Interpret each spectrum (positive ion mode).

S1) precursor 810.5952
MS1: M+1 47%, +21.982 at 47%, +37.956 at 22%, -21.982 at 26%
86.0967  0.088 <C5H12N+>
125.0003  0.054 <C2H6O4P+>
184.0729  1.000 <C5H15NO4P+>
185.0755  0.105
810.5955  0.395 <precursor>
Interpretation: Fragments are those of a phosphatidylcholine. Mass fits PC 38:4, C46H84NO8P, as [M+H]+. Retention 12.4 min. Collision energy 15.

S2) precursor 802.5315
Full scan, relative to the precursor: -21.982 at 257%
86.0964  0.128 <C5H12N+>
125.0002  0.049
146.9806  0.055
184.0730  1.000
597.4936  0.056
616.8643  0.044
619.4526  0.051
619.4666  0.094
619.4769  0.129
620.4664  0.254
651.3635  0.047
702.4429  0.043
743.4406  0.053
743.4542  0.047
743.4678  0.065
744.4598  0.198 <C40H68NNaO8P+ (loss of C4H10)>
802.5308  0.646 <precursor>
Interpretation: Composition C44H78NNaO8P+; not identified further. Another ion of the same compound would help confirm this. Retention 12.5 min. Collision energy 15.

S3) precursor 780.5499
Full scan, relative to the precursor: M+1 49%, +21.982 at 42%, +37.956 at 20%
86.0969  0.144 <C5H12N+>
125.0000  0.066 <C2H6O4P+>
184.0732  1.000 <C5H15NO4P+>
185.0749  0.058
599.4957  0.076
723.4880  0.056
780.5493  0.290 <precursor>
Interpretation: [M+H]+ of PC 36:5, C44H78NO8P (rule-based lipid annotation). Retention 12.5 min. Collision energy 15.

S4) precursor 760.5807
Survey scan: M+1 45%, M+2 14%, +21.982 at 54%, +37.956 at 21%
86.0969  0.064 <C5H12N+>
125.0005  0.076 <C2H6O4P+>
184.0732  1.000 <C5H15NO4P+>
185.0766  0.070
760.5805  0.223 <precursor>
Interpretation: Fragments are those of a phosphatidylcholine. Mass fits PC 34:1, C42H82NO8P, as [M+H]+. Retention 12.5 min. Collision energy 15.

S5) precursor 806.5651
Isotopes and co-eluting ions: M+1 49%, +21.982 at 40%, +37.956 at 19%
86.0969  0.070 <C5H12N+>
124.9999  0.083 <C2H6O4P+>
184.0729  1.000 <C5H15NO4P+>
806.5610  0.233 <precursor>
Interpretation: [M+H]+ of PC 38:6, C46H80NO8P (rule-based lipid annotation). Retention 12.6 min. Collision energy 15.

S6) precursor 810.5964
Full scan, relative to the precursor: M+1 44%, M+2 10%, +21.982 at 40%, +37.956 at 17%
86.0971  0.098 <C5H12N+>
124.9986  0.091
184.0730  1.000 <C5H15NO4P+>
185.0788  0.077
627.5339  0.070 <C41H71O4+ (loss of C5H14NO4P)>
810.5941  0.362 <precursor>
Interpretation: PC 38:4, C46H84NO8P, [M+H]+; phosphatidylcholine by its class-specific fragments. Retention 12.6 min. Collision energy 15.

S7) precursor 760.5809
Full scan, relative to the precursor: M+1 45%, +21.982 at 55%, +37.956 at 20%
86.0967  0.093 <C5H12N+>
125.0005  0.052 <C2H6O4P+>
184.0730  1.000 <C5H15NO4P+>
185.0771  0.065
760.5810  0.275 <precursor>
Interpretation: Fragments are those of a phosphatidylcholine. Mass fits PC 34:1, C42H82NO8P, as [M+H]+. Retention 12.6 min. Collision energy 15.

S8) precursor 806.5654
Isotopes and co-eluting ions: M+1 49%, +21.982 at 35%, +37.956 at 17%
86.0962  0.097 <C5H12N+>
124.9995  0.054 <C2H6O4P+>
184.0733  1.000 <C5H15NO4P+>
185.0766  0.048
806.5648  0.251 <precursor>
Interpretation: Level 3: PC 38:6 | C46H80NO8P | [M+H]+. Retention 12.7 min. Collision energy 15.

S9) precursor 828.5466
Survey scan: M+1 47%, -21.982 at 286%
86.0965  0.053 <C5H12N+>
146.9805  0.084
184.0730  0.103
623.4957  0.070
623.5080  0.057
645.4817  0.780
646.4880  0.435
647.4860  0.153
769.4691  0.330
769.4842  0.265
770.4691  0.101 <C42H70NNaO8P+ (loss of C4H10)>
770.4851  0.147 <C43H72NaO8P+•>
771.4880  0.047
828.5471  1.000 <precursor>
Interpretation: Composition C46H80NNaO8P+; not identified further. Class: Glycerophospholipids. Retention 12.7 min. Collision energy 15.

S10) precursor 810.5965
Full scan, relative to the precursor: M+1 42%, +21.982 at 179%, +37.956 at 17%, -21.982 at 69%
86.0970  0.095 <C5H12N+>
125.0009  0.066
184.0733  1.000 <C5H15NO4P+>
185.0768  0.136
186.0781  0.044
810.5893  0.298
810.6080  0.120 <precursor>
Interpretation: Likely formula C46H84NO8P ([M+H]+, ion C46H85NO8P+). Class: Glycerophospholipids. Retention 12.7 min. Collision energy 15.

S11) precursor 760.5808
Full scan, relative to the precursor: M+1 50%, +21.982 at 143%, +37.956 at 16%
86.0961  0.094 <C5H12N+>
125.0001  0.068 <C2H6O4P+>
184.0730  1.000 <C5H15NO4P+>
185.0763  0.071
760.5805  0.233 <precursor>
Interpretation: PC 34:1, C42H82NO8P, [M+H]+; phosphatidylcholine by its class-specific fragments. Retention 12.8 min. Collision energy 15.

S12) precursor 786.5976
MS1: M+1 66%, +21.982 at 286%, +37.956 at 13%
86.0966  0.105 <C5H12N+>
184.0729  1.000 <C5H15NO4P+>
185.0762  0.051
786.5974  0.216 <precursor>
Interpretation: phosphatidylcholine; PC 36:2; C44H84NO8P; [M+H]+. Retention 12.8 min. Collision energy 15.

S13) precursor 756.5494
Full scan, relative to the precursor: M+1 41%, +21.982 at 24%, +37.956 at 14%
86.0970  0.099 <C5H12N+>
124.9997  0.053 <C2H6O4P+>
184.0729  1.000 <C5H15NO4P+>
185.0759  0.063
756.5524  0.215 <precursor>
Interpretation: Level 3: PC 34:3 | C42H78NO8P | [M+H]+. Retention 12.9 min. Collision energy 15.

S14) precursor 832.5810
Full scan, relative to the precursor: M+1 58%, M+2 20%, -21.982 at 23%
86.0964  0.109 <C5H12N+>
125.0000  0.046 <C2H6O4P+>
184.0730  1.000 <C5H15NO4P+>
832.5769  0.334 <precursor>
832.5904  0.174 <precursor>
Interpretation: Level 3: PC 40:7 | C48H82NO8P | [M+H]+. Retention 12.9 min. Collision energy 15.

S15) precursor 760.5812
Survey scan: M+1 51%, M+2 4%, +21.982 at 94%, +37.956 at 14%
86.0960  0.100 <C5H12N+>
124.9996  0.050 <C2H6O4P+>
184.0730  1.000 <C5H15NO4P+>
760.5820  0.244 <precursor>
Interpretation: PC 34:1, C42H82NO8P, [M+H]+; phosphatidylcholine by its class-specific fragments. Retention 12.9 min. Collision energy 15.

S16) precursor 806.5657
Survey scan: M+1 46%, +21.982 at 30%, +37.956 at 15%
86.0963  0.092 <C5H12N+>
125.0002  0.068 <C2H6O4P+>
184.0730  1.000 <C5H15NO4P+>
185.0766  0.049
806.5643  0.299 <precursor>
Interpretation: PC 38:6, C46H80NO8P, [M+H]+; phosphatidylcholine by its class-specific fragments. Retention 13.0 min. Collision energy 15.

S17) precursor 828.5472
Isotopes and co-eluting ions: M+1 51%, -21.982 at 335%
146.9814  0.059 <C2H5NaO4P+>
184.0726  0.056
623.4970  0.062
624.5009  0.042
645.4822  0.863
646.4858  0.461
647.4857  0.060
769.4623  0.153
769.4767  0.403 <C43H71NaO8P+ (loss of C3H9N)>
770.4740  0.249 <C42H70NNaO8P+ (loss of C4H10)>
771.4785  0.050
828.5475  1.000 <precursor>
Interpretation: Composition C46H80NNaO8P+; not identified further. Retention 13.0 min. Collision energy 15.

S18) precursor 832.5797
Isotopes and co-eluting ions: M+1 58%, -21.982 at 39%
86.0969  0.087 <C5H12N+>
124.9996  0.064 <C2H6O4P+>
184.0729  1.000 <C5H15NO4P+>
832.5815  0.339 <precursor>
Interpretation: PC 40:7, C48H82NO8P, [M+H]+; phosphatidylcholine by its class-specific fragments. Retention 13.0 min. Collision energy 15.

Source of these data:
Mass spectrometer: Waters SYNAPT G2-S
